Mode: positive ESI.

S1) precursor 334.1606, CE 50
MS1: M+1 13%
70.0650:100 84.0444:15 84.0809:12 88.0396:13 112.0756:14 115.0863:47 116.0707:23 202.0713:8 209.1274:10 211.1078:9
Likely formula C13H23N3O7 ([M+H]+, ion C13H24N3O7+). Retention 14.1 min.
Peaks: 211.1078 C10H15N2O3+ | 209.1274 C11H17N2O2+ | 202.0713 C8H12NO5+ | 116.0707 C5H10NO2+ | 115.0863 C5H11N2O+ | 112.0756 C6H10NO+ | 88.0396 C3H6NO2+ | 84.0809 C5H10N+ | 84.0444 C4H6NO+ | 70.0650 C4H8N+

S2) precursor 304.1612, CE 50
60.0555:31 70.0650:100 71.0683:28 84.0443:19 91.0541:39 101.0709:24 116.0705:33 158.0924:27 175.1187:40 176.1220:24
Likely formula C11H21N5O5 ([M+H]+, ion C11H22N5O5+). Retention 13.5 min.
Peaks: 175.1187 C6H15N4O2+ | 158.0924 C6H12N3O2+ | 116.0705 C5H10NO2+ | 101.0709 C4H9N2O+ | 91.0541 C7H7+ | 84.0443 C4H6NO+ | 70.0650 C4H8N+

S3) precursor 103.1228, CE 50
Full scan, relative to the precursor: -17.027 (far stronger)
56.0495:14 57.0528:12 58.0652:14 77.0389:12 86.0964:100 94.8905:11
Likely formula C5H14N2 ([M+H]+, ion C5H15N2+). Class: Organonitrogen compounds. Retention 14.0 min.
Structure candidates for C5H14N2 [M+H]+, most likely first: Dimethylaminopropylamine, CN(C)CCCN: 0.12 | Cadaverine, NCCCCCN: 0.05 | N'-ethylpropane-1,3-diamine, CCNCCCN: 0.04 | none of these: 0.79
Peaks: 86.0964 C5H12N+ (NH3 lost) | 58.0652 C3H8N+ (C2H7N lost) | 56.0495 C3H6N+ (C2H9N lost)

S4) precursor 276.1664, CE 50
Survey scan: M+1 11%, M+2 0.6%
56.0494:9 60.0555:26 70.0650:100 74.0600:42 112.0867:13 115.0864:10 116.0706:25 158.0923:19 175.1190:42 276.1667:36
Level 3: related to the [M+H]+ ion of Valylarginine, CC(C)C(N)C(=O)NC(CCCN=C(N)N)C(=O)O, with +O -CH2 (+1.9793 Da). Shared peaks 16, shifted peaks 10. That gives C10H21N5O4 ([M+H]+). The formula is firmer than the structure. Retention 13.9 min.
Peaks: 276.1667 C10H22N5O4+ (precursor) | 175.1190 C6H15N4O2+ | 158.0923 C6H12N3O2+ | 116.0706 C5H10NO2+ | 115.0864 C5H11N2O+ | 112.0867 C5H10N3+ | 74.0600 C3H8NO+ | 70.0650 C4H8N+

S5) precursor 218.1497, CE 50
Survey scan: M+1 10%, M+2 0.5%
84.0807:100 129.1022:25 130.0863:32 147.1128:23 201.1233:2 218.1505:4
Composition C9H20N3O3+; not identified further. Class: Carboxylic acids and derivatives. Retention 13.9 min.
Peaks: 218.1505 C9H20N3O3+ (precursor) | 147.1128 C6H15N2O2+ (C3H5NO lost) | 130.0863 C6H12NO2+ (C3H8N2O lost) | 129.1022 C6H13N2O+ (C3H7NO2 lost) | 84.0807 C5H10N+

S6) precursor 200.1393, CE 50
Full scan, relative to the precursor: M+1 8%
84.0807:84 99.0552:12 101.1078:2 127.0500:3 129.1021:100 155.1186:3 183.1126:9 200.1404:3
Composition C9H18N3O2+; not identified further. Retention 13.9 min.
Peaks: 200.1404 C9H18N3O2+ (precursor) | 183.1126 C9H15N2O2+ (NH3 lost) | 129.1021 C6H13N2O+ (C3H5NO lost) | 99.0552 C4H7N2O+ | 84.0807 C5H10N+

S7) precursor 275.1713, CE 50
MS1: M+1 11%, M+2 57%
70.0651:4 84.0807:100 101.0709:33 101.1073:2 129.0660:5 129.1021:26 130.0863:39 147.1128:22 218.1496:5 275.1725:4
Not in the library, but it fragments like a known compound (NC(CCCCNC(=O)CCC(N)C(=O)O)C(=O)O) offset by -0.9840 = +HN -O. (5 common, 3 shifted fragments) Formula C11H22N4O4, [M+H]+. The scaffold is a hypothesis. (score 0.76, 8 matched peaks). Retention 13.8 min.
Peaks: 275.1725 C11H23N4O4+ (precursor) | 147.1128 C6H15N2O2+ | 130.0863 C6H12NO2+ | 129.1021 C6H13N2O+ | 129.0660 C5H9N2O2+ | 101.1073 C5H13N2+ | 101.0709 C4H9N2O+ | 84.0807 C5H10N+ | 70.0651 C4H8N+

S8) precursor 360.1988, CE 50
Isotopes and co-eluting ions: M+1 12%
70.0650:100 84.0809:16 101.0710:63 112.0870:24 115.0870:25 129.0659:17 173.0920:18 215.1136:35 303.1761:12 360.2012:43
Likely formula C13H25N7O5 ([M+H]+, ion C13H26N7O5+). Class: Polypeptides. Retention 13.9 min.
Peaks: 360.2012 C13H26N7O5+ (precursor) | 215.1136 C8H15N4O3+ | 173.0920 C7H13N2O3+ | 129.0659 C5H9N2O2+ | 115.0870 C5H11N2O+ | 112.0870 C5H10N3+ | 101.0710 C4H9N2O+ | 84.0809 C5H10N+ | 70.0650 C4H8N+

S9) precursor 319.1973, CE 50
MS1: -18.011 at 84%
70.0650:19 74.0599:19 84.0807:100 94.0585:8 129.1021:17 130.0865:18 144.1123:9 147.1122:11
Likely formula C13H26N4O5 ([M+H]+, ion C13H27N4O5+). Retention 13.8 min.
Peaks: 147.1122 C6H15N2O2+ | 144.1123 C6H14N3O+ | 130.0865 C6H12NO2+ | 129.1021 C6H13N2O+ | 84.0807 C5H10N+ | 74.0599 C3H8NO+ | 70.0650 C4H8N+

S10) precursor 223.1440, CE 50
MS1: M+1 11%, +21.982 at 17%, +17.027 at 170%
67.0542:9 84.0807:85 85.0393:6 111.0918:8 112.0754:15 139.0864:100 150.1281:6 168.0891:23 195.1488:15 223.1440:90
Composition C12H19N2O2+; not identified further. Retention 13.8 min.
Peaks: 223.1440 C12H19N2O2+ (precursor) | 195.1488 C11H19N2O+ (CO lost) | 168.0891 C8H12N2O2+• | 150.1281 C10H16N+ (C2H3NO2 lost) | 139.0864 C7H11N2O+ (C5H8O lost) | 112.0754 C6H10NO+ | 111.0918 C6H11N2+ | 85.0393 C3H5N2O+ | 84.0807 C5H10N+ | 67.0542 C5H7+

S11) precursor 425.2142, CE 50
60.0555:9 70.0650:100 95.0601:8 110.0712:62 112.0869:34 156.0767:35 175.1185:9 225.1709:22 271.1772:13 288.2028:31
Likely formula C18H28N6O6 ([M+H]+, ion C18H29N6O6+). Retention 13.9 min.
Peaks: 288.2028 C12H26N5O3+ | 271.1772 C12H23N4O3+ | 225.1709 C11H21N4O+ | 175.1185 C6H15N4O2+ | 156.0767 C6H10N3O2+ | 112.0869 C5H10N3+ | 110.0712 C5H8N3+ | 95.0601 C5H7N2+ | 70.0650 C4H8N+

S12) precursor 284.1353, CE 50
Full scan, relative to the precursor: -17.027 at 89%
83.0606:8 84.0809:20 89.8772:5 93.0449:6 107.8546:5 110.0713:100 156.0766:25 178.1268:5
Likely formula C11H17N5O4 ([M+H]+, ion C11H18N5O4+). Retention 13.6 min.
Peaks: 156.0766 C6H10N3O2+ | 110.0713 C5H8N3+ | 93.0449 C5H5N2+ | 84.0809 C5H10N+ | 83.0606 C4H7N2+

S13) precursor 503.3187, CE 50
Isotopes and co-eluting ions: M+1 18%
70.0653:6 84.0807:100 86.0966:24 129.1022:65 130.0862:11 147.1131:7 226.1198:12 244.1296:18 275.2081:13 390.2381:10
Likely formula C22H42N6O7 ([M+H]+, ion C22H43N6O7+). Class: Polypeptides. Retention 14.1 min.
Structure candidates for C22H42N6O7 [M+H]+, most likely first: CCC(C)C(N)C(=O)NC(CC(=O)O)C(=O)NC(CCCCN)C(=O)NC(CCCCN)C(=O)O (in silico): 0.09 | CC(C)CC(N)C(=O)NC(CC(=O)O)C(=O)NC(CCCCN)C(=O)NC(CCCCN)C(=O)O (in silico): 0.03 | none of these: 0.88
Peaks: 390.2381 C21H32N3O4+ | 275.2081 C12H27N4O3+ | 244.1296 C10H18N3O4+ | 226.1198 C12H18O4+• | 147.1131 C6H15N2O2+ | 130.0862 C6H12NO2+ | 129.1022 C6H13N2O+ | 86.0966 C5H12N+ | 84.0807 C5H10N+ | 70.0653 C4H8N+

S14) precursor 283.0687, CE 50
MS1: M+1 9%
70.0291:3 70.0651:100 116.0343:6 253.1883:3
Composition C10H16KN2O5+; not identified further. This ion alone may not settle the call. Retention 13.7 min.
Peaks: 116.0343 C4H6NO3+ | 70.0651 C4H8N+

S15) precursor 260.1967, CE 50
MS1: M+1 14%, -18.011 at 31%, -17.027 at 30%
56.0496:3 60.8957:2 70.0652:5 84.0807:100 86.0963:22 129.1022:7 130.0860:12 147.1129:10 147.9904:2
Likely formula C12H25N3O3 ([M+H]+, ion C12H26N3O3+). Class: Carboxylic acids and derivatives. Retention 13.6 min.
Peaks: 147.1129 C6H15N2O2+ | 130.0860 C6H12NO2+ | 129.1022 C6H13N2O+ | 86.0963 C5H12N+ | 84.0807 C5H10N+ | 70.0652 C4H8N+

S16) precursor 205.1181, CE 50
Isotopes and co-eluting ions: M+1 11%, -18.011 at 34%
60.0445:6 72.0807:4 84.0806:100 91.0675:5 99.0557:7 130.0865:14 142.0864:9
Likely formula C8H16N2O4 ([M+H]+, ion C8H17N2O4+). Class: Carboxylic acids and derivatives. Retention 13.4 min.
Structure candidates for C8H16N2O4 [M+H]+, most likely first: CML - carboxymethyl lysine, NC(CCCCNCC(=O)O)C(=O)O: 0.28 | none of these: 0.72
Peaks: 142.0864 C7H12NO2+ (CH5NO2 lost) | 130.0865 C6H12NO2+ (C2H5NO2 lost) | 99.0557 C4H7N2O+ | 84.0806 C5H10N+ | 72.0807 C4H10N+ | 60.0445 C2H6NO+

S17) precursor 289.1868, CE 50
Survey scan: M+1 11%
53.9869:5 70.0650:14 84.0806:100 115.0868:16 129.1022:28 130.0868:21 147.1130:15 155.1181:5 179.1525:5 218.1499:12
Likely formula C12H24N4O4 ([M+H]+, ion C12H25N4O4+). Retention 13.6 min.
Structure candidates for C12H24N4O4 [M+H]+, most likely first: alanylalanyllysine, CC(N)C(=O)NC(C)C(=O)NC(CCCCN)C(=O)O: 0.42 | none of these: 0.58
Peaks: 218.1499 C9H20N3O3+ (C3H5NO lost) | 155.1181 C8H15N2O+ | 147.1130 C6H15N2O2+ | 130.0868 C6H12NO2+ | 129.1022 C6H13N2O+ | 115.0868 C5H11N2O+ | 84.0806 C5H10N+ | 70.0650 C4H8N+

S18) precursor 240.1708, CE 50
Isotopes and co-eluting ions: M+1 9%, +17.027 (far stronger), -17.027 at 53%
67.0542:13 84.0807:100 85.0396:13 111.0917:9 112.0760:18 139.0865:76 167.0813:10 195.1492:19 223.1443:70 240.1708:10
Composition C12H22N3O2+; not identified further. Retention 13.7 min.
Peaks: 240.1708 C12H22N3O2+ (precursor) | 223.1443 C12H19N2O2+ (NH3 lost) | 195.1492 C11H19N2O+ (CH3NO lost) | 167.0813 C8H11N2O2+ (C4H11N lost) | 139.0865 C7H11N2O+ | 112.0760 C6H10NO+ | 111.0917 C6H11N2+ | 85.0396 C3H5N2O+ | 84.0807 C5H10N+ | 67.0542 C5H7+

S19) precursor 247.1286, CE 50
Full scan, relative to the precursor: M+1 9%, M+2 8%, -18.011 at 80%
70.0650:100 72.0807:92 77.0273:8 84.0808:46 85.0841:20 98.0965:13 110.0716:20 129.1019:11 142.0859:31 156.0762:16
Likely formula C10H18N2O5 ([M+H]+, ion C10H19N2O5+). Class: Carboxylic acids and derivatives. Retention 13.5 min.
Peaks: 142.0859 C7H12NO2+ | 129.1019 C6H13N2O+ | 98.0965 C6H12N+ | 84.0808 C5H10N+ | 72.0807 C4H10N+ | 70.0650 C4H8N+

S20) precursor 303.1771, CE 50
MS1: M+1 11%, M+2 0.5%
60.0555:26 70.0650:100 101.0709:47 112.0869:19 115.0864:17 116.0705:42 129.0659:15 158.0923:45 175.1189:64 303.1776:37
Composition C11H23N6O4+; not identified further. Retention 13.5 min.
Peaks: 303.1776 C11H23N6O4+ (precursor) | 175.1189 C6H15N4O2+ | 158.0923 C6H12N3O2+ | 129.0659 C5H9N2O2+ | 116.0705 C5H10NO2+ | 115.0864 C5H11N2O+ | 112.0869 C5H10N3+ | 101.0709 C4H9N2O+ | 70.0650 C4H8N+

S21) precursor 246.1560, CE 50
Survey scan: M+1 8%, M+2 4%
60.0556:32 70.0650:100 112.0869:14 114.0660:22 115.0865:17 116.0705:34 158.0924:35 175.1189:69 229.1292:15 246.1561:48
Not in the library, but it fragments like 2-(2-amino-5-carbamimidamidopentanamido)-3-methylpentanoic acid (CCC(C)C(NC(=O)C(N)CCCN=C(N)N)C(=O)O) offset by -42.0470 = -C3H6. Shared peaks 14, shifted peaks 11. Formula C9H19N5O3, [M+H]+. The scaffold is a hypothesis. Retention 13.7 min.
Peaks: 246.1561 C9H20N5O3+ (precursor) | 229.1292 C9H17N4O3+ (NH3 lost) | 175.1189 C6H15N4O2+ (C3H5NO lost) | 158.0924 C6H12N3O2+ (C3H8N2O lost) | 116.0705 C5H10NO2+ | 115.0865 C5H11N2O+ | 114.0660 C4H8N3O+ | 112.0869 C5H10N3+ | 70.0650 C4H8N+

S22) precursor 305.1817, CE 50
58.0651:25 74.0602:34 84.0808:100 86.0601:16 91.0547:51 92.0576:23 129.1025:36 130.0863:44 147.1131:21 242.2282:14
Likely formula C12H24N4O5 ([M+H]+, ion C12H25N4O5+). Class: Polypeptides. Retention 14.0 min.
Structure candidates for C12H24N4O5 [M+H]+, most likely first: glycylthreonyllysine, CC(O)C(NC(=O)CN)C(=O)NC(CCCCN)C(=O)O: 0.43 | threonylglycyllysine, CC(O)C(N)C(=O)NCC(=O)NC(CCCCN)C(=O)O: 0.06 | none of these: 0.51
Peaks: 147.1131 C6H15N2O2+ | 130.0863 C6H12NO2+ | 129.1025 C6H13N2O+ | 91.0547 C7H7+ | 86.0601 C4H8NO+ | 84.0808 C5H10N+ | 74.0602 C3H8NO+ | 58.0651 C3H8N+

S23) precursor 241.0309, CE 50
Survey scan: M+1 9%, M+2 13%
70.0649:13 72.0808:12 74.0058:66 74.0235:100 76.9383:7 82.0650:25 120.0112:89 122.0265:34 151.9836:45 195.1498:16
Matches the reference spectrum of Cystine. Formula C6H12N2O4S2, ion [M+H]+, structure NC(CSSCC(N)C(=O)O)C(=O)O. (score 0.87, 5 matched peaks). Retention 13.5 min.
Peaks: 151.9836 C3H6NO2S2+ (C3H7NO2 lost) | 122.0265 C3H8NO2S+ | 120.0112 C3H6NO2S+ | 74.0235 C2H4NO2+ | 74.0058 C2H4NS+

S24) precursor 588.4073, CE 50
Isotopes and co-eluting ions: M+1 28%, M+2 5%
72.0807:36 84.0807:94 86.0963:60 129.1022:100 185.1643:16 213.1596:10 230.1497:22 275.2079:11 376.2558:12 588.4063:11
Likely formula C27H53N7O7 ([M+H]+, ion C27H54N7O7+). Class: Polypeptides. Retention 13.8 min.
Structure candidates for C27H53N7O7 [M+H]+, most likely first: CCC(C)C(NC(=O)C(N)C(C)C)C(=O)NC(C(=O)NC(CCCCN)C(=O)NC(CCCCN)C(=O)O)C(C)O (in silico): 0.15 | none of these: 0.85
Peaks: 588.4063 C27H54N7O7+ (precursor) | 376.2558 C16H34N5O5+ | 275.2079 C12H27N4O3+ | 230.1497 C10H20N3O3+ | 213.1596 C11H21N2O2+ | 185.1643 C10H21N2O+ | 129.1022 C6H13N2O+ | 86.0963 C5H12N+ | 84.0807 C5H10N+ | 72.0807 C4H10N+

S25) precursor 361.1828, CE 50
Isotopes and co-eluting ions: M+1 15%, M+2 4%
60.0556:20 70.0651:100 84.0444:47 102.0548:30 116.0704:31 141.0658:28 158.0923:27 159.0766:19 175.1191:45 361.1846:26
Likely formula C13H24N6O6 ([M+H]+, ion C13H25N6O6+). Class: Polypeptides. Retention 14.2 min.
Structure candidates for C13H24N6O6 [M+H]+, most likely first: GER, NCC(=O)NC(CCC(=O)O)C(=O)NC(CCCN=C(N)N)C(=O)O: 0.48 | none of these: 0.52
Peaks: 361.1846 C13H25N6O6+ (precursor) | 175.1191 C6H15N4O2+ | 159.0766 C6H11N2O3+ | 158.0923 C6H12N3O2+ | 141.0658 C6H9N2O2+ | 116.0704 C5H10NO2+ | 102.0548 C4H8NO2+ | 84.0444 C4H6NO+ | 70.0651 C4H8N+

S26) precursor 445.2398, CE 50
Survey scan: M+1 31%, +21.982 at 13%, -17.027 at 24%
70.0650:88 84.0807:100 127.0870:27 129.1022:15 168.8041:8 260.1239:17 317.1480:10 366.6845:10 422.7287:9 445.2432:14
Likely formula C18H32N6O7 ([M+H]+, ion C18H33N6O7+). Class: Polypeptides. Retention 13.4 min.
Peaks: 445.2432 C18H33N6O7+ (precursor) | 317.1480 C15H19N5O3+• | 260.1239 C10H18N3O5+ | 129.1022 C6H13N2O+ | 127.0870 C6H11N2O+ | 84.0807 C5H10N+ | 70.0650 C4H8N+

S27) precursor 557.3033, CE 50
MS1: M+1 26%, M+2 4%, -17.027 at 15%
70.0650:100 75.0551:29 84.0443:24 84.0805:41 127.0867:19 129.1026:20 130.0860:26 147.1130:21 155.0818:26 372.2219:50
Likely formula C23H40N8O8 ([M+H]+, ion C23H41N8O8+). Retention 13.5 min.
Structure candidates for C23H40N8O8 [M+H]+, most likely first: CC(NC(=O)CNC(=O)C1CCCN1C(=O)C(CCC(N)=O)NC(=O)CN)C(=O)NC(CCCCN)C(=O)O (in silico): 0.16 | none of these: 0.84
Peaks: 155.0818 C7H11N2O2+ | 147.1130 C6H15N2O2+ | 130.0860 C6H12NO2+ | 129.1026 C6H13N2O+ | 127.0867 C6H11N2O+ | 84.0805 C5H10N+ | 84.0443 C4H6NO+ | 75.0551 C2H7N2O+ | 70.0650 C4H8N+

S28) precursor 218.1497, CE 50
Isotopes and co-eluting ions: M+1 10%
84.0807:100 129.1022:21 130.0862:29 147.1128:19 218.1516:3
Composition C9H20N3O3+; not identified further. Class: Carboxylic acids and derivatives. Retention 13.5 min.
Peaks: 218.1516 C9H20N3O3+ (precursor) | 147.1128 C6H15N2O2+ (C3H5NO lost) | 130.0862 C6H12NO2+ (C3H8N2O lost) | 129.1022 C6H13N2O+ (C3H7NO2 lost) | 84.0807 C5H10N+

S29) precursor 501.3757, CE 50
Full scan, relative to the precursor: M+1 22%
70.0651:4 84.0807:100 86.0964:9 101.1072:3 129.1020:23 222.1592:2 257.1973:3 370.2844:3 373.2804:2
Composition C24H49N6O5+; not identified further. Class: Polypeptides. Retention 13.6 min.
Peaks: 129.1020 C6H13N2O+ | 86.0964 C5H12N+ | 84.0807 C5H10N+ | 70.0651 C4H8N+

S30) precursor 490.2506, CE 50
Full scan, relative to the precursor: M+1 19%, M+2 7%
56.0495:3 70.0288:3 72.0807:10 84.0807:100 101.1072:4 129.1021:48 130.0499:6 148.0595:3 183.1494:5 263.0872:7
Composition C20H36N5O9+; not identified further. Retention 13.8 min.
Peaks: 263.0872 C9H15N2O7+ | 183.1494 C10H19N2O+ | 130.0499 C5H8NO3+ | 129.1021 C6H13N2O+ | 101.1072 C5H13N2+ | 84.0807 C5H10N+ | 72.0807 C4H10N+

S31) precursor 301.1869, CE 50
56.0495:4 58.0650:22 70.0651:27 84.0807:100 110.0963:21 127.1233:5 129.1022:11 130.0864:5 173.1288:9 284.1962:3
Likely formula C13H24N4O4 ([M+H]+, ion C13H25N4O4+). Retention 13.7 min.
Peaks: 173.1288 C8H17N2O2+ | 130.0864 C6H12NO2+ | 129.1022 C6H13N2O+ | 127.1233 C7H15N2+ | 110.0963 C7H12N+ | 84.0807 C5H10N+ | 70.0651 C4H8N+ | 58.0650 C3H8N+ | 56.0495 C3H6N+

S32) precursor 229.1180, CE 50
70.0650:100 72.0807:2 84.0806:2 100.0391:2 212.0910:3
Likely formula C10H16N2O4 ([M+H]+, ion C10H17N2O4+). Retention 13.5 min.
Peaks: 70.0650 C4H8N+

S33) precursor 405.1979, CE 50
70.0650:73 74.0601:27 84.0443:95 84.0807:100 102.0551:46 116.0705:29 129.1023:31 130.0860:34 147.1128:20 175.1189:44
Likely formula C16H28N4O8 ([M+H]+, ion C16H29N4O8+). Class: Polypeptides. Retention 14.2 min.
Peaks: 175.1189 C6H15N4O2+ | 147.1128 C6H15N2O2+ | 130.0860 C6H12NO2+ | 129.1023 C6H13N2O+ | 116.0705 C5H10NO2+ | 102.0551 C4H8NO2+ | 84.0807 C5H10N+ | 84.0443 C4H6NO+ | 74.0601 C3H8NO+ | 70.0650 C4H8N+

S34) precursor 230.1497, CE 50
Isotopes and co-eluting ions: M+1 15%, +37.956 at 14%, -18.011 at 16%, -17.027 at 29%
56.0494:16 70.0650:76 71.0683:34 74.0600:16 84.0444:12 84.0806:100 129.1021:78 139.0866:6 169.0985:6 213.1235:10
Composition C10H20N3O3+; not identified further. Class: Carboxylic acids and derivatives. Retention 14.1 min.
Structure candidates for C10H21N3O4 [M+H-H2O]+, most likely first: Thr-Lys, CC(O)C(N)C(=O)NC(CCCCN)C(=O)O: 0.23 | Lysyl threonine, CC(O)C(NC(=O)C(N)CCCCN)C(=O)O: 0.03 | none of these: 0.74
Peaks: 213.1235 C10H17N2O3+ (NH3 lost) | 139.0866 C7H11N2O+ (C3H9NO2 lost) | 129.1021 C6H13N2O+ | 84.0806 C5H10N+ | 84.0444 C4H6NO+ | 74.0600 C3H8NO+ | 70.0650 C4H8N+ | 56.0494 C3H6N+

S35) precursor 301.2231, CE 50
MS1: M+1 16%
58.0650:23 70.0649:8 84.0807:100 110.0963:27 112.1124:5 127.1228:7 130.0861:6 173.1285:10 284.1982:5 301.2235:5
Likely formula C14H28N4O3 ([M+H]+, ion C14H29N4O3+). Class: Carboxylic acids and derivatives. Retention 13.8 min.
Peaks: 301.2235 C14H29N4O3+ (precursor) | 173.1285 C8H17N2O2+ | 130.0861 C6H12NO2+ | 127.1228 C7H15N2+ | 112.1124 C7H14N+ | 110.0963 C7H12N+ | 84.0807 C5H10N+ | 70.0649 C4H8N+ | 58.0650 C3H8N+

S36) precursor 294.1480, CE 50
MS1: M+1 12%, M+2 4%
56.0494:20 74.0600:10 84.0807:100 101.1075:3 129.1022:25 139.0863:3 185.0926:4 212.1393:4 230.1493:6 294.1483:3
Likely formula C11H23N3O4S ([M+H]+, ion C11H24N3O4S+). Retention 14.1 min.
Structure candidates for C11H23N3O4S [M+H]+, most likely first: 2-(2,6-diaminohexanoylamino)-4-methylsulfinylbutanoic acid, CS(=O)CCC(NC(=O)C(N)CCCCN)C(=O)O: 0.25 | CS(=O)CCC(N)C(=O)NC(CCCCN)C(=O)O (in silico): 0.06 | none of these: 0.69
Peaks: 294.1483 C11H24N3O4S+ (precursor) | 230.1493 C10H20N3O3+ (CH4OS lost) | 212.1393 C10H18N3O2+ (CH6O2S lost) | 129.1022 C6H13N2O+ | 84.0807 C5H10N+ | 74.0600 C3H8NO+ | 56.0494 C3H6N+

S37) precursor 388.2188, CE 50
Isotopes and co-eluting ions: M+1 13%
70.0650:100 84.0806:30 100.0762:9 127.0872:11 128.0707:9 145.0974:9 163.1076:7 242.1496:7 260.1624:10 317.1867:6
Likely formula C16H29N5O6 ([M+H]+, ion C16H30N5O6+). Class: Polypeptides. Retention 13.5 min.
Peaks: 242.1496 C11H20N3O3+ | 163.1076 C6H15N2O3+ | 145.0974 C6H13N2O2+ | 128.0707 C6H10NO2+ | 127.0872 C6H11N2O+ | 100.0762 C5H10NO+ | 84.0806 C5H10N+ | 70.0650 C4H8N+

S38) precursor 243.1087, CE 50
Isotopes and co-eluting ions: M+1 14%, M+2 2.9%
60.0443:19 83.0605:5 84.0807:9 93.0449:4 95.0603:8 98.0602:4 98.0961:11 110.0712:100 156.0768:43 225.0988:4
Putatively Ser-His (C9H14N4O4, [M+H]+): NC(CO)C(=O)NC(Cc1cnc[nH]1)C(=O)O Regioisomers cannot be ruled out by MS2. Class: Organic acids and derivatives / Carboxylic acids and derivatives. Retention 13.8 min.
Peaks: 225.0988 C9H13N4O3+ (H2O lost) | 156.0768 C6H10N3O2+ from *NC(Cc1cnc[nH]1)C(=O)O | 110.0712 C5H8N3+ histidine immonium | 95.0603 C5H7N2+ | 83.0605 C4H7N2+ from *Cc1cnc[nH]1 | 60.0443 C2H6NO+

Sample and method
Organism: Escherichia coli
MS platform: Thermo Orbitrap Exploris 240
Sample metadata: strain: clinical isolate; dose: 4x MIC; time: 2 h; material: culture supernatant
Study: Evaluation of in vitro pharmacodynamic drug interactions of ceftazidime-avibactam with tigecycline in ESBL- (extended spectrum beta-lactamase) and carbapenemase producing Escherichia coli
